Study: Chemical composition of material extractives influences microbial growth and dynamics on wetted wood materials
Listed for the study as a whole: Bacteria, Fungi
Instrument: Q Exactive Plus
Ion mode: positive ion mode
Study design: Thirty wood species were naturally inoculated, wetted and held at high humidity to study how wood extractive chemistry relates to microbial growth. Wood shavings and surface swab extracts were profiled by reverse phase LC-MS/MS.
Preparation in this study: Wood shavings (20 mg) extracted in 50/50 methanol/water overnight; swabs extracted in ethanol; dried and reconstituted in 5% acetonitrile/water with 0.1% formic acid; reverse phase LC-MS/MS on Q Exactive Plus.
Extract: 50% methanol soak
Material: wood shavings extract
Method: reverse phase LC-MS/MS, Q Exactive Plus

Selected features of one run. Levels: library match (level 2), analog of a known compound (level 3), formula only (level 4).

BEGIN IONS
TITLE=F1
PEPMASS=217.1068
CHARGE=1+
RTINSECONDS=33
155.070 999 C8H11O3+ loss of C2H6O2
173.081 834 C8H13O4+ loss of C2H4O
217.106 610 precursor
111.044 504 C6H7O2+
176.984 310
158.974 251
83.049 236 C5H7O+
130.979 232
132.994 207
69.070 150 C5H9+
114.984 136
101.060 111 C5H9O2+
72.937 77
111.117 61 C8H15+
90.947 58
128.951 58
96.961 55
199.096 55 C10H15O4+ loss of H2O
55.054 54 C4H7+
156.074 54
157.965 51
130.966 50
END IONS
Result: The ion is C10H17O5+.
Possible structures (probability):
  Lactone G (AA-DEG), O=C1CCCCC(=O)OCCOCCO1 as [M+H]+, p=30%
  bis(2-hydroxyethyl) hexanedioate, O=C(CCCCC(=O)OCCO)OCCO as [M+H-H2O]+, p=10%
  6-[2-(2-hydroxyethoxy)ethoxy]-6-oxohexanoic acid, O=C(O)CCCCC(=O)OCCOCCO as [M+H-H2O]+, p=9%
  other, p=51%

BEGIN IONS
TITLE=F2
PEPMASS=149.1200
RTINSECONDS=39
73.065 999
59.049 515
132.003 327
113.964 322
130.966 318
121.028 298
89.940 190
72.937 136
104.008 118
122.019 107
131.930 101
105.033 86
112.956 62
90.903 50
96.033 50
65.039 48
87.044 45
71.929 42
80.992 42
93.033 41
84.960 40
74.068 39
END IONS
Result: Unassigned.

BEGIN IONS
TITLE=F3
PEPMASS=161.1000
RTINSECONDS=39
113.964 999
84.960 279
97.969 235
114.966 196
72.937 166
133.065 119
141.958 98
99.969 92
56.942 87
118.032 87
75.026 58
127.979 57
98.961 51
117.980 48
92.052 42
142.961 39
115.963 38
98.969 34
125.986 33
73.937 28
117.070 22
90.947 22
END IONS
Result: Unassigned.

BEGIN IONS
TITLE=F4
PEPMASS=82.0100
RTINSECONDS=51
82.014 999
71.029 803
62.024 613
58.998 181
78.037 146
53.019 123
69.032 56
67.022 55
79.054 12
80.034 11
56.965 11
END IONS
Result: No confident match or formula.

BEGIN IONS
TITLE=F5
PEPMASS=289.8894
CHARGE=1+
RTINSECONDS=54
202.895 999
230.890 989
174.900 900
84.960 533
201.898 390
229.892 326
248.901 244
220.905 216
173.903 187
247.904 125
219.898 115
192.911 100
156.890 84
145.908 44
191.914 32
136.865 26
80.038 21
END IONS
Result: No confident match or formula.

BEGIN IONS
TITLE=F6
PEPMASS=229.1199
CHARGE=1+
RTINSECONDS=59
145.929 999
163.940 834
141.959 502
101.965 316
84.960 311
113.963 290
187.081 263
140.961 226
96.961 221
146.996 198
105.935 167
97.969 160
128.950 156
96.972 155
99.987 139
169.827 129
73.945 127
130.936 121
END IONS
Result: No confident match or formula.

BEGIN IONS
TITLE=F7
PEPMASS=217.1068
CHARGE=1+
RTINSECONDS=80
155.070 999 C8H11O3+ loss of C2H6O2
173.081 887 C8H13O4+ loss of C2H4O
217.106 552 precursor
111.044 492 C6H7O2+
83.049 230 C5H7O+
69.070 159 C5H9+
101.060 122 C5H9O2+
199.096 87 C10H15O4+ loss of H2O
156.074 72
111.116 58 C8H15+
89.059 57 C4H9O2+
122.019 55
104.008 52
55.054 44 C4H7+
174.084 40
127.075 39
129.054 23
131.001 19
129.070 15
81.033 15
112.047 13
87.044 12
END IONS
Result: The ion is C10H17O5+.

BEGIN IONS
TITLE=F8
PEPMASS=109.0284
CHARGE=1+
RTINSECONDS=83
81.033 999 C5H5O+ loss of CO
72.937 196
53.039 125 C4H5+ loss of C2O2
67.054 111
87.004 83
77.999 80
82.037 51
56.965 49
109.029 49 precursor
88.004 43
78.999 42
90.947 41
81.070 41
79.054 36
70.012 35
89.002 20
68.993 10
79.996 10
END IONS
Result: The ion is C6H5O2+.
Possible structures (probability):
  5-Hydroxymethyl-2-furancarboxaldehyde, O=Cc1ccc(CO)o1 as [M+H-H2O]+, p=9%
  pyrylium-3-carbaldehyde, O=Cc1ccc[o+]c1 as [M]+, p=4%
  1,4-benzoquinone, O=C1C=CC(=O)C=C1 as [M+H]+, p=4%
  4-oxohexa-2,5-dienoic acid, C=CC(=O)C=CC(=O)O as [M+H-H2O]+, p=4%
  other, p=79%

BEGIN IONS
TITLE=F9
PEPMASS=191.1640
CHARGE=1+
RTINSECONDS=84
59.049 999 C3H7O+
105.963 245
85.028 133
149.953 125
57.070 112 C4H9+
69.033 79 C4H5O+
101.060 76 C5H9O2+ loss of C5H14O
174.055 73
99.044 66
73.065 45 C4H9O+
71.013 42
97.028 35
125.964 35
149.023 34
128.107 34
127.039 33
154.967 33
150.027 30
71.049 29
60.053 29
126.972 28
145.102 27
END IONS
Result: Likely formula C10H22O3 ([M+H]+, ion C10H23O3+). Likely class: Organooxygen compounds.
Possible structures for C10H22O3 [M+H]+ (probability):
  1-(1-butoxypropan-2-yloxy)propan-2-ol, CCCCOCC(C)OCC(C)O, p=7%
  3-(3-butoxypropoxy)propan-1-ol, CCCCOCCCOCCCO (in silico), p=7%
  other, p=86%

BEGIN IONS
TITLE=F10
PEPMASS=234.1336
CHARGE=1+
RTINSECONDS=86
217.107 999 C10H17O5+ loss of NH3
173.081 573 C8H13O4+ loss of C2H7NO
155.070 410 C8H11O3+ loss of C2H9NO2
111.044 202 C6H7O2+
189.021 171
199.097 93 C10H15O4+ loss of H2O + NH3
163.005 72
218.110 41
164.984 40
101.059 36
192.979 34
83.049 33
174.040 32
100.112 31
207.031 31
144.995 24
116.963 24
179.107 22
146.974 22
189.006 22
131.950 20
83.085 19
END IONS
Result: The ion is C10H20NO5+.

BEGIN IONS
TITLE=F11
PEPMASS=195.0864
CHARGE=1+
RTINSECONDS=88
81.033 999 C5H5O+
109.028 286 C6H5O2+ loss of CH10O4
163.075 179
177.091 72
89.060 59
85.028 54 C4H5O2+
141.054 54
69.033 51 C4H5O+
99.044 44 C5H7O2+ loss of C2H8O4
71.049 40 C4H7O+
113.964 37
135.044 35
127.039 32 C6H7O3+ loss of CH8O3
154.966 32
113.060 32 C6H9O2+ loss of CH6O4
71.013 32
109.959 31
82.037 31
113.940 29
163.039 29
87.044 27
73.065 27
END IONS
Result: Formula C7H14O6, ion [M+H]+. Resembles Quebrachitol (COC1C(O)C(O)C(O)C(O)C1O) but not peak for peak; possibly an isomer.

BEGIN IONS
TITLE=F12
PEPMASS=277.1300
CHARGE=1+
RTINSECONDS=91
157.049 999 C7H9O4+
115.039 261 C5H7O3+
129.018 199 C5H5O4+
200.085 128
133.049 65 C5H9O4+
139.003 49
111.008 48 C5H3O3+
158.053 42
185.045 18
87.007 17 C3H3O3+
171.138 16
244.075 13
105.018 13 C3H5O4+
201.088 11
156.100 10
END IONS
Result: Neutral formula C12H20O7 ([M+H]+); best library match Triethyl citrate, SMILES CCOC(=O)CC(O)(CC(=O)OCC)C(=O)OCC. Class: Organic acids and derivatives / Carboxylic acids and derivatives.

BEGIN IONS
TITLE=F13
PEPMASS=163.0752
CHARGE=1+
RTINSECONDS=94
163.075 999 precursor
105.033 947 C7H5O+ loss of C3H6O
121.065 510 C8H9O+ loss of C2H2O
145.065 473 C10H9O+ loss of H2O
89.060 436
84.960 328
85.028 311 C4H5O2+ loss of C6H6
57.070 276
55.054 197 C4H7+
71.049 174 C4H7O+ loss of C6H4O
117.070 169 C9H9+ loss of CH2O2
69.033 166 C4H5O+ loss of C6H6O
99.044 147 C5H7O2+ loss of C5H4
73.028 141 C3H5O2+ loss of C7H6
100.967 83
101.965 80
72.937 77
100.957 76
55.935 73
146.019 67
117.959 65
87.044 62 C4H7O2+ loss of C6H4
END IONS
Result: The ion is C10H11O2+.

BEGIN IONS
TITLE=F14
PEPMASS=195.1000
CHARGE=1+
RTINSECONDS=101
81.033 999 C5H5O+
89.060 969
133.086 350
109.028 332 C6H5O2+ loss of C5H10O
163.075 248 C10H11O2+ loss of CH4O
177.091 167 C11H13O2+ loss of H2O
115.039 113 C5H7O3+ loss of C6H8
163.039 98
141.054 73 C7H9O3+ loss of C4H6
135.044 63 C8H7O2+ loss of C3H8O
85.028 60 C4H5O2+
154.967 58
109.958 53
127.039 50 C6H7O3+ loss of C5H8
99.044 50 C5H7O2+ loss of C6H8O
113.963 49
101.023 47 C4H5O3+ loss of C7H10
69.033 45 C4H5O+
113.940 45
107.049 44 C7H7O+ loss of C4H8O2
151.097 42
113.060 41 C6H9O2+ loss of C5H6O
END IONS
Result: The ion is C11H15O3+.

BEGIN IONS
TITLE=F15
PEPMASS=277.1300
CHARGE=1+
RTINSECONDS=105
157.049 999 C7H9O4+
115.039 251 C5H7O3+
129.018 209 C5H5O4+
133.049 62 C5H9O4+
139.002 47
111.007 39 C5H3O3+
105.018 21 C3H5O4+
87.007 19 C3H3O3+
217.950 16
185.045 14
158.053 12
195.913 11
171.944 11
END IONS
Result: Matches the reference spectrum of Triethyl citrate. Formula C12H20O7, ion [M+H]+, structure CCOC(=O)CC(O)(CC(=O)OCC)C(=O)OCC. (Carboxylic acids and derivatives)

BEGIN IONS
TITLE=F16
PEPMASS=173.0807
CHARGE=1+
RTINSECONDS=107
113.060 999 C6H9O2+ loss of C2H4O2
132.003 985
173.080 838 precursor
109.028 828 C6H5O2+ loss of C2H8O2
114.091 705
127.039 562 C6H7O3+ loss of C2H6O
113.023 556 C5H5O3+ loss of C3H8O
81.033 524 C5H5O+ loss of C3H8O3
155.070 465 C8H11O3+ loss of H2O
85.028 411 C4H5O2+ loss of C4H8O2
109.101 400
131.118 332
67.054 315 C5H7+
130.966 281
111.044 259 C6H7O2+ loss of C2H6O2
156.065 248
69.033 243 C4H5O+
95.049 236 C6H7O+ loss of C2H6O3
155.034 236
137.023 230
104.009 230
113.964 230
END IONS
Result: The ion is C8H13O4+.

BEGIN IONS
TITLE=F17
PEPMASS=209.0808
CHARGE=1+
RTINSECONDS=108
177.054 999 C10H9O3+ loss of CH4O
129.018 715 C5H5O4+ loss of C6H8
149.059 447 C9H9O2+ loss of C2H4O2
84.960 431
139.002 393
209.081 374 precursor
111.007 275 C5H3O3+ loss of C6H10O
121.065 231 C8H9O+ loss of C3H4O3
131.049 226 C9H7O+ loss of C2H6O3
159.044 217 C10H7O2+ loss of CH6O2
59.049 183 C3H7O+
191.071 176 C11H11O3+ loss of H2O
145.028 116 C9H5O2+ loss of C2H8O2
147.028 106
157.014 103
55.018 94 C3H3O+
103.054 93 C8H7+
97.028 85 C5H5O2+
125.986 55
129.054 46 C6H9O3+ loss of C5H4O
107.049 44 C7H7O+
178.060 42
END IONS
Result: The ion is C11H13O4+.

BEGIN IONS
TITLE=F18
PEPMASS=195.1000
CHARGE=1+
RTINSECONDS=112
81.033 999 C5H5O+
109.028 378 C6H5O2+ loss of C5H10O
89.060 370
163.075 222 C10H11O2+ loss of CH4O
177.091 146 C11H13O2+ loss of H2O
133.086 141
141.054 75 C7H9O3+ loss of C4H6
113.964 62
163.039 61
154.967 59
113.940 58
135.044 56 C8H7O2+ loss of C3H8O
85.028 50 C4H5O2+
109.959 49
127.039 43 C6H7O3+ loss of C5H8
99.044 40 C5H7O2+ loss of C6H8O
69.033 40
195.102 38 precursor
153.948 36
113.060 36
177.164 33
126.972 32
END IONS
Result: The ion is C11H15O3+.

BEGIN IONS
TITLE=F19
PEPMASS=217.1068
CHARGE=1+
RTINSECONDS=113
217.106 999 precursor
155.070 968 C8H11O3+ loss of C2H6O2
173.081 839 C8H13O4+ loss of C2H4O
111.044 522 C6H7O2+
83.049 231 C5H7O+
69.070 146 C5H9+
101.060 95 C5H9O2+
199.097 88 C10H15O4+ loss of H2O
111.117 81 C8H15+
156.074 61
113.963 53
89.059 44 C4H9O2+
174.084 44
170.914 44
55.054 38
127.075 35
129.054 35
85.064 33
129.069 29
121.064 21
89.023 18
67.054 18
END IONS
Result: The ion is C10H17O5+.

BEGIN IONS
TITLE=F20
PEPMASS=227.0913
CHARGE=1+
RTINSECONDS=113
167.070 999 C9H11O3+ loss of C2H4O2
177.054 312 C10H9O3+ loss of CH6O2
149.060 180 C9H9O2+ loss of C2H6O3
121.065 91 C8H9O+
145.930 84
137.059 68 C8H9O2+ loss of C3H6O3
159.044 64 C10H7O2+ loss of CH8O3
131.049 63 C9H7O+ loss of C2H8O4
163.940 62
209.081 62 C11H13O4+ loss of H2O
168.073 48
155.070 37
140.046 37
93.070 34
113.963 33
101.964 33
181.049 31
103.054 30
143.959 28
99.969 25
191.070 24
117.980 23
END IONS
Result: Likely formula C11H14O5 ([M+H]+, ion C11H15O5+).

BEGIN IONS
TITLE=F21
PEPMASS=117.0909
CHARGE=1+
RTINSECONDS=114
59.049 999 C3H7O+ loss of C3H6O
75.026 507
98.984 128
88.076 102
89.060 70 C4H9O2+ loss of C2H4
99.044 64
71.049 55 C4H7O+ loss of C2H6O
56.965 54
93.036 37
60.053 34
70.065 29
58.065 19
73.065 18
117.091 18 precursor
72.081 16
89.042 15
98.961 15
92.052 14
76.026 13
89.079 13
72.044 12
76.933 12
END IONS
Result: The ion is C6H13O2+.

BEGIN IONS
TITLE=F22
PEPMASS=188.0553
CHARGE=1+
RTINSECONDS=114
114.055 999 C5H8NO2+ loss of C2H2O3
142.050 920 C6H8NO3+ loss of CH2O2
84.044 705 C4H6NO+
170.081 304
101.965 115
68.049 101 C4H6N+
173.084 88
113.964 78
111.044 66 C6H7O2+ loss of CH3NO3
100.957 56
102.037 53
107.085 50
119.975 50
69.033 46 C4H5O+
142.086 45
124.076 45
109.101 43
143.053 41
117.959 39
67.054 38
103.962 36
143.034 34
END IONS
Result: The ion is C7H10NO5+.

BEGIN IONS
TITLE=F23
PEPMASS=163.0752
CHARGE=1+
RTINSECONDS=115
163.075 999 precursor
105.033 835 C7H5O+ loss of C3H6O
145.065 495 C10H9O+ loss of H2O
121.065 449 C8H9O+ loss of C2H2O
89.060 445
85.065 349
84.960 324
57.070 313
101.965 194
55.054 174 C4H7+
131.049 153 C9H7O+ loss of CH4O
129.054 132
117.070 132 C9H9+ loss of CH2O2
119.975 130
73.028 128 C3H5O2+ loss of C7H6
85.028 117 C4H5O2+ loss of C6H6
99.044 68 C5H7O2+ loss of C5H4
116.963 66
100.957 65
100.967 65
59.049 55 C3H7O+
81.070 54 C6H9+ loss of C4H2O2
END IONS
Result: The ion is C10H11O2+. May be an in-source fragment.

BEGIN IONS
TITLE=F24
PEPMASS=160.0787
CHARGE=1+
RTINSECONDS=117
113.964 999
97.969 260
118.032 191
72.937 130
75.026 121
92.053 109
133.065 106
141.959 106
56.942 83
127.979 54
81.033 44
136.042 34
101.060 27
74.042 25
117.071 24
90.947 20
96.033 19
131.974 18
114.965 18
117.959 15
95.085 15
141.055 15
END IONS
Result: Unassigned.

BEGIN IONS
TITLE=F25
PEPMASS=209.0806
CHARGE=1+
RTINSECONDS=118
177.054 999 C10H9O3+ loss of CH4O
121.065 860 C8H9O+ loss of C3H4O3
149.059 843 C9H9O2+ loss of C2H4O2
151.039 766 C8H7O3+ loss of C3H6O
84.960 710
59.049 599 C3H7O+
209.081 488 precursor
129.018 464 C5H5O4+ loss of C6H8
191.070 362 C11H11O3+ loss of H2O
139.002 350
125.060 286 C7H9O2+ loss of C4H4O2
93.070 232 C7H9+
103.054 225 C8H7+
145.028 218 C9H5O2+ loss of C2H8O2
131.049 135 C9H7O+ loss of C2H6O3
55.018 126 C3H3O+
91.054 90 C7H7+
87.044 83 C4H7O2+
73.065 81 C4H9O+
93.033 77 C6H5O+
103.039 76 C4H7O3+
149.133 76
END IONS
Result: The ion is C11H13O4+.
